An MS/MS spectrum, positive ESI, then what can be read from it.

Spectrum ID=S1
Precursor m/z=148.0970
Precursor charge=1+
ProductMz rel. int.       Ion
  58.0654        46  C3H8N+
  75.0689        37
  89.9398        68
 102.0915       171 C5H12NO+
 107.9506        47
 120.9630        44
 148.0968       999 C6H14NO3+ precursor
Assignment: The ion is C6H14NO3+. RT 3.2 min.

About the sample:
Species: Homo sapiens
Acquired on: Q Exactive
Sample: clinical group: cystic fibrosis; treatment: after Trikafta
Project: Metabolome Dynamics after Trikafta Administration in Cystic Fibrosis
